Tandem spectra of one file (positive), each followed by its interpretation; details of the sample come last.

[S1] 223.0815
strong (>30%): 159.065 [C7H11O4+ (CH2O2 + H2O lost)] 159.969 141.958 89.060 [C4H9O2+] 113.964 115.039 [C5H7O3+]
medium (5-30%): 73.028 [C3H5O2+] 71.013 [C3H3O2+] 143.034 [C6H7O4+ (C2H8O3 lost)] 131.974 178.072 200.972 155.975 125.096 177.956 177.076 [C7H13O5+ (CH2O2 lost)] 107.085 149.023 199.997 72.937 107.070 [C4H11O3+] 205.122
weak (<5%): 99.044 [C5H7O2+] 156.982 87.044 [C4H7O2+] 178.086 95.049 [C6H7O+] 182.986
-> Likely formula C8H14O7 ([M+H]+, ion C8H15O7+). It comes off at 0.5 min.
Candidates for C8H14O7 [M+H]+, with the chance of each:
- bis(2-hydroxyethyl) 2-hydroxybutanedioate, O=C(CC(O)C(=O)OCCO)OCCO (7%)
- O=C(CC(O)C(=O)O)OCCOCCO (in silico) (3%)
- 2-[2-(2-hydroxyethoxy)ethoxy]butanedioic acid, O=C(O)CC(OCCOCCO)C(=O)O (3%)
- something else (87%)

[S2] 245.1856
strong (>30%): 245.186 [precursor] 228.159 [C12H22NO3+ (NH3 lost)] 114.091 [C6H12NO+] 217.075
medium (5-30%): 199.064 132.102 [C6H14NO2+] 227.175 [C12H23N2O2+ (H2O lost)] 176.972 204.928 227.059 194.982 69.070 [C5H9+] 235.086 95.085 [C7H11+]
weak (<5%): 97.065 [C6H9O+] 99.044 [C5H7O2+] 81.070 [C6H9+] 96.081 [C6H10N+] 222.936 209.117 115.095 229.163 116.070 [C5H10NO2+] 115.075 [C6H11O2+] 95.049 [C6H7O+] 107.086 [C8H11+] 204.967 70.065 [C4H8N+]
-> Likely formula C12H24N2O3 ([M+H]+, ion C12H25N2O3+). It comes off at 0.8 min.

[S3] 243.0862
strong (>30%): 155.070 [C8H11O3+ (C3H4O3 lost)] 193.138 114.091 102.091 181.049 [C9H9O4+ (C2H6O2 lost)] 243.085 [precursor] 140.047 [C7H8O3+•]
medium (5-30%): 207.065 [C11H11O4+ (2 H2O lost)] 123.117 193.050 [C10H9O4+ (CH6O2 lost)] 202.107 113.059 [C6H9O2+] 225.075 [C11H13O5+ (H2O lost)] 177.980 85.065 [C5H9O+] 81.070 [C6H9+] 165.054 [C9H9O3+ (C2H6O3 lost)] 95.049 [C6H7O+] 137.060 [C8H9O2+] 57.070 [C4H9+] 95.085 [C7H11+] 207.101 123.044 [C7H7O2+] 195.065 [C10H11O4+ (CH4O2 lost)] 197.081 [C10H13O4+ (CH2O2 lost)] 159.969 123.080 [C8H11O+] 109.065 [C7H9O+]
-> Likely formula C11H14O6 ([M+H]+, ion C11H15O6+). It comes off at 1.0 min.
Candidates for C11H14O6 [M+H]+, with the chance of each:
- 2,3-dihydroxy-1-(4-hydroxy-3,5-dimethoxyphenyl)propan-1-one, COc1cc(C(=O)C(O)CO)cc(OC)c1O (44%)
- methyl 2-hydroxy-2-(4-hydroxy-3,5-dimethoxyphenyl)acetate, COC(=O)C(O)c1cc(OC)c(O)c(OC)c1 (4%)
- something else (52%)

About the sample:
Source given for the study: built environment
Mass spectrometer: Q Exactive
Material: linoleum surface swab
Extract: 50% ethanol
Surface location: floor_addIfOfficeOrLab
Setting: office building
Method: C18 positive ESI Q Exactive Plus
Project: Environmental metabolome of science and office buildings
Tags: built environment
